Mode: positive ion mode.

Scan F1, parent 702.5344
177.1122, 45 = C8H17O4+ / 164.0786, 75 / 163.0753, 999 = C10H11O2+ / 133.0858, 439 = C6H13O3+ / 117.0908, 87 = C6H13O2+ / 105.0335, 177 = C7H5O+ / 89.0596, 879 = C4H9O2+ / 87.0441, 100 = C4H7O2+ / 85.1010, 98 = C6H13+ / 71.0855, 187 = C5H11+ / 69.0697, 63 = C5H9+ / 57.0702, 250 = C4H9+
Ion C35H76NO12+, likely [M+NH4]+ of C35H72O12; structure open. Class: Organooxygen compounds. tR 663 s.
Ranked candidates for C35H72O12 [M+NH4]+: CCCCCCCCCCCCCOCCOCCOCCOCCOCCOCCOCCOCCOCCOCCOCCO, p=0.30; CC(C)CCCCCCCCCCOCCOCCOCCOCCOCCOCCOCCOCCOCCOCCOCCO, p=0.08; not listed, p=0.62

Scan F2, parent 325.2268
325.2269, 999 = precursor / 297.1928, 110 / 296.1877, 420 = C19H24N2O+• / 281.1646, 472 = C18H21N2O+ loss of C3H8 / 186.2232, 25 / 176.1071, 192 = C11H14NO+ / 95.0852, 31 = C7H11+
The ion is C21H29N2O+. Class: Benzene and substituted derivatives. tR 663 s.

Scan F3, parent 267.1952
207.1740, 314 = C14H23O+ loss of C2H4O2 / 189.1635, 201 = C14H21+ loss of C2H6O3 / 133.1010, 174 = C10H13+ / 108.0888, 43 / 107.0854, 999 = C8H11+ / 105.0698, 207 = C8H9+ / 91.0540, 91 = C7H7+ / 85.0647, 116 = C5H9O+ / 79.0541, 88 = C6H7+ / 57.0701, 289 = C4H9+
The ion is C16H27O3+. tR 664 s.

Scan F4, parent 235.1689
235.1687, 124 = precursor / 179.1077, 40 / 133.1010, 134 = C10H13+ / 107.0854, 999 = C8H11+ / 105.0698, 151 = C8H9+ / 91.0542, 96 = C7H7+ / 85.0646, 96 = C5H9O+ / 79.0541, 109 = C6H7+ / 57.0701, 361 = C4H9+
The ion is C15H23O2+. tR 664 s.

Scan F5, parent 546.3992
292.2351, 52 / 291.2312, 418 = C19H31O2+ / 247.2051, 400 = C17H27O+ / 165.0910, 289 = C10H13O2+ / 147.0809, 169 = C10H11O+ / 133.0858, 623 / 121.0646, 486 = C8H9O+ / 89.0596, 999 / 87.0438, 165 = C4H7O2+ / 85.1009, 95 = C6H13+ / 71.0854, 114 = C5H11+ / 57.0701, 55 = C4H9+
Ion C29H56NO8+, likely [M+NH4]+ of C29H52O8; structure open. Class: Phenol ethers. tR 665 s.
Ranked candidates for C29H52O8 [M+NH4]+: CCCCCCCCCc1ccc(OCCOCCOCCOCCOCCOCCOCCO)cc1, p=0.49; CCCCCCC(C)(C)c1ccc(OCCOCCOCCOCCOCCOCCOCCO)cc1, p=0.06; CCC(C)CCC(CC)c1ccc(OCCOCCOCCOCCOCCOCCOCCO)cc1, p=0.05; CC(C)CCCCCCc1ccc(OCCOCCOCCOCCOCCOCCOCCO)cc1, p=0.03; not listed, p=0.37

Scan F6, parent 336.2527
319.2259, 458 = C20H31O3+ loss of NH3 / 302.2197, 44 / 301.2153, 781 = C20H29O2+ loss of H2O + NH3 / 274.2250, 122 / 273.2205, 999 = C19H29O+ loss of CH5NO2 / 256.2136, 61 / 255.2103, 598 = C19H27+ loss of CH7NO3 / 245.2260, 97 = C18H29+ loss of C2H5NO3 / 245.1530, 44 / 217.1580, 46 = C15H21O+ / 217.1225, 52 / 199.1483, 144 / 193.1219, 271 = C12H17O2+ / 159.1166, 49 = C12H15+ / 151.1116, 52 = C10H15O+ / 151.0967, 140 / 147.1171, 131 = C11H15+ / 133.1012, 127 = C10H13+ / 123.1167, 249 = C9H15+ / 109.1008, 271 = C8H13+ / 89.0595, 188 / 57.0699, 104 = C4H9+
The ion is C20H34NO3+. Class: Prenol lipids. tR 667 s.

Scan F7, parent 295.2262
277.2160, 350 = C18H29O2+ loss of H2O / 179.1429, 999 = C12H19O+ / 161.1323, 337 = C12H17+ / 151.1117, 396 = C10H15O+ / 149.1324, 201 = C11H17+ / 147.1167, 195 = C11H15+ / 135.1166, 551 = C10H15+ / 133.1010, 330 = C10H13+ / 121.1011, 416 = C9H13+ / 119.0855, 234 = C9H11+ / 109.1011, 207 = C8H13+ / 107.0854, 469 = C8H11+ / 105.0698, 312 = C8H9+ / 95.0854, 417 = C7H11+ / 95.0491, 252 = C6H7O+ / 93.0698, 752 = C7H9+ / 91.0542, 309 = C7H7+ / 81.0698, 535 = C6H9+ / 79.0542, 401 = C6H7+ / 71.0855, 433 = C5H11+ / 69.0699, 166 = C5H9+ / 67.0543, 348 = C5H7+
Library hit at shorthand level: FA 18:3;O | C18H30O3 | [M+H]+. Class: fatty acid. tR 669 s.

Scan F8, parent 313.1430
253.1947, 214 / 149.0231, 453 = C8H5O3+ / 91.0541, 999 = C7H7+
[M+H]+ of C19H20O4: Benzyl butyl phthalate, CCCCOC(=O)c1ccccc1C(=O)OCc1ccccc1, or an isomer much like it. Class: Benzene and substituted derivatives. tR 671 s.
Ranked candidates for C19H20O4 [M+H]+: Benzyl butyl phthalate, CCCCOC(=O)c1ccccc1C(=O)OCc1ccccc1, p=0.46; not listed, p=0.54

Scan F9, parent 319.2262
319.2263, 194 = precursor / 301.2153, 349 = C20H29O2+ loss of H2O / 273.2208, 814 = C19H29O+ loss of CH2O2 / 263.1639, 190 = C16H23O3+ loss of C4H8 / 256.2122, 103 / 255.2103, 999 = C19H27+ loss of CH2O2 + H2O / 245.2262, 160 = C18H29+ loss of C2H2O3 / 245.1540, 86 = C16H21O2+ loss of C4H10O / 217.1576, 115 = C15H21O+ / 217.1223, 101 = C14H17O2+ / 199.1479, 259 = C15H19+ / 193.1221, 244 = C12H17O2+ / 173.1322, 117 = C13H17+ / 163.1114, 103 = C11H15O+ / 151.1116, 213 = C10H15O+ / 149.0958, 98 = C10H13O+ / 147.1165, 304 = C11H15+ / 133.1010, 230 = C10H13+ / 123.1166, 352 = C9H15+ / 109.1010, 371 = C8H13+ / 105.0697, 89 = C8H9+ / 81.0699, 93 = C6H9+
The ion is C20H31O3+. Class: Prenol lipids. tR 673 s.

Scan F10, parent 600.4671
177.1117, 66 = C8H17O4+ / 133.0857, 434 = C6H13O3+ / 117.0909, 69 = C6H13O2+ / 89.0596, 999 = C4H9O2+ / 87.0440, 82 / 85.1010, 83 = C6H13+ / 73.0647, 50 = C4H9O+ / 71.0855, 145 = C5H11+ / 57.0701, 205 = C4H9+
C30H62O10, seen as [M+NH4]+. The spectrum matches Polidocanol, CCCCCCCCCCCCOCCOCCOCCOCCOCCOCCOCCOCCOCCO (MSI level 2). Chain isomers are possible. Belongs to Organic oxygen compounds / Organooxygen compounds. tR 675 s.

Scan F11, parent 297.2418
279.2307, 244 = C18H31O2+ loss of H2O / 261.2215, 219 = C18H29O+ loss of 2 H2O / 243.2110, 273 = C18H27+ loss of 3 H2O / 173.1318, 172 / 165.1271, 351 = C11H17O+ / 153.1266, 200 = C10H17O+ / 147.1165, 999 = C11H15+ / 145.1014, 193 = C11H13+ / 135.1167, 328 = C10H15+ / 121.1009, 301 = C9H13+ / 109.1010, 344 = C8H13+ / 107.0852, 279 = C8H11+ / 105.0700, 174 = C8H9+ / 99.0804, 196 = C6H11O+ / 95.0854, 622 = C7H11+ / 93.0698, 294 = C7H9+ / 91.0541, 236 = C7H7+ / 81.0697, 853 = C6H9+ / 79.0541, 223 = C6H7+ / 71.0854, 986 = C5H11+ / 69.0698, 178 = C5H9+ / 67.0542, 476 = C5H7+
The ion is C18H33O3+. tR 677 s.

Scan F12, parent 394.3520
330.9954, 53 / 328.2201, 61 / 248.9773, 60 / 195.1227, 677 = C8H19O5+ / 188.8033, 60 / 187.1038, 58 / 163.1731, 56 / 151.0963, 64 = C6H15O4+ / 133.0859, 557 / 107.0699, 54 = C4H11O3+ / 89.0596, 999 / 85.1009, 292 = C6H13+ / 75.8753, 55 / 75.0260, 97 / 71.0854, 519 = C5H11+ / 69.0697, 79 = C5H9+ / 57.0701, 740 = C4H9+
Ion C21H48NO5+, likely [M+NH4]+ of C21H44O5; structure open. Class: Organooxygen compounds. tR 678 s.
Ranked candidates for C21H44O5 [M+NH4]+: 2-[2-[2-(2-tridecoxyethoxy)ethoxy]ethoxy]ethanol, CCCCCCCCCCCCCOCCOCCOCCOCCO, p=0.30; 2-[2-[2-[2-(11-methyldodecoxy)ethoxy]ethoxy]ethoxy]ethanol, CC(C)CCCCCCCCCCOCCOCCOCCOCCO, p=0.05; not listed, p=0.65

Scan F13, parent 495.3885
373.7077, 67 / 209.1647, 66 / 207.0522, 81 / 194.8195, 65 / 136.8846, 67 / 133.0859, 346 = C6H13O3+ / 132.0282, 58 / 131.0198, 72 / 121.0152, 61 / 108.9262, 64 / 89.0596, 999 = C4H9O2+ / 85.8781, 63 / 85.1011, 80 = C6H13+ / 80.0137, 57 / 71.0855, 92 = C5H11+ / 57.0701, 141 = C4H9+
The ion is C26H55O8+. Another ion of the same compound would help confirm this. tR 679 s.

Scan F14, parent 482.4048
283.1755, 59 = C12H27O7+ / 177.1119, 78 / 133.0858, 579 / 89.0596, 999 / 85.1011, 110 = C6H13+ / 71.0855, 234 = C5H11+ / 69.0700, 51 = C5H9+ / 57.0701, 307 = C4H9+
Ion C25H56NO7+, likely [M+NH4]+ of C25H52O7; structure open. Class: Organooxygen compounds. tR 682 s.
Ranked candidates for C25H52O7 [M+NH4]+: CCCCCCCCCCCCCOCCOCCOCCOCCOCCOCCO, p=0.30; CC(C)CCCCCCCCCCOCCOCCOCCOCCOCCOCCO, p=0.11; not listed, p=0.59

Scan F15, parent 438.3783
239.1480, 138 = C10H23O6+ / 195.1225, 51 = C8H19O5+ / 177.1123, 61 / 151.0964, 44 = C6H15O4+ / 133.0857, 571 / 89.0595, 999 / 85.1010, 97 = C6H13+ / 71.0854, 262 = C5H11+ / 57.0701, 265 = C4H9+
Ion C23H52NO6+, likely [M+NH4]+ of C23H48O6; structure open. Class: Organooxygen compounds. tR 685 s.
Ranked candidates for C23H48O6 [M+NH4]+: 2-[2-[2-[2-(2-tridecoxyethoxy)ethoxy]ethoxy]ethoxy]ethanol, CCCCCCCCCCCCCOCCOCCOCCOCCOCCO, p=0.30; not listed, p=0.70

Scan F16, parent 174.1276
174.1270, 999 = precursor / 160.9610, 67 / 131.0855, 159 = C10H11+ loss of C2H5N / 64.0135, 64
The ion is C12H16N+. tR 697 s.

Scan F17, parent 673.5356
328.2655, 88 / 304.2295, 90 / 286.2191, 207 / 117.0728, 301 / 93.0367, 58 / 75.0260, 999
Unknown. tR 701 s.

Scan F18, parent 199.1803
199.1809, 292 = precursor / 158.1540, 156 = C9H20NO+ loss of C2H3N / 157.0835, 290 / 153.1571, 72 / 117.9596, 124 / 111.1167, 112 = C8H15+ loss of C3H8N2O / 100.0758, 117 = C5H10NO+ loss of C6H13N / 95.0852, 89 = C7H11+ / 83.0488, 62 = C5H7O+ / 74.0963, 999 = C4H12N+ / 73.0348, 53 / 72.0443, 81 = C3H6NO+ / 69.0698, 112 = C5H9+ / 67.0542, 86 = C5H7+
Ion C11H23N2O+, likely [M+H]+ of C11H22N2O; structure open. tR 726 s.

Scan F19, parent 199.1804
199.1806, 297 = precursor / 158.1541, 150 = C9H20NO+ loss of C2H3N / 157.0837, 293 / 117.9594, 135 / 100.0755, 113 = C5H10NO+ loss of C6H13N / 74.0964, 999 = C4H12N+ / 72.0447, 63 = C3H6NO+
Ion C11H23N2O+, likely [M+H]+ of C11H22N2O; structure open. Class: Organic carbonic acids and derivatives. tR 783 s.
Ranked candidates for C11H22N2O [M+H]+: 3-cyclohexyl-1,1-diethylurea, CCN(CC)C(=O)NC1CCCCC1, p=0.35; not listed, p=0.65

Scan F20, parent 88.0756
88.0756, 999 = precursor / 72.0442, 42 = C3H6NO+ loss of CH4 / 71.9391, 34 / 70.0650, 212 = C4H8N+ loss of H2O / 57.9138, 29
Ion C4H10NO+, likely [M+H]+ of C4H9NO; structure open. tR 799 s.
Ranked candidates for C4H9NO [M+H]+: 2-(1-Aziridinyl)ethanol, OCCN1CC1, p=0.32; 1-(methylamino)cyclopropan-1-ol, CNC1(O)CC1, p=0.04; not listed, p=0.64

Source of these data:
Listed for the study as a whole: Aspergillaceae sp., Meruliaceae sp.
Acquired on: Q Exactive Plus
Material: unwetted wood shavings
Extract: 50/50 methanol/water
Dataset: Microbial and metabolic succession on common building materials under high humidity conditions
Tags: metabolomics, built environment, wood
MassIVE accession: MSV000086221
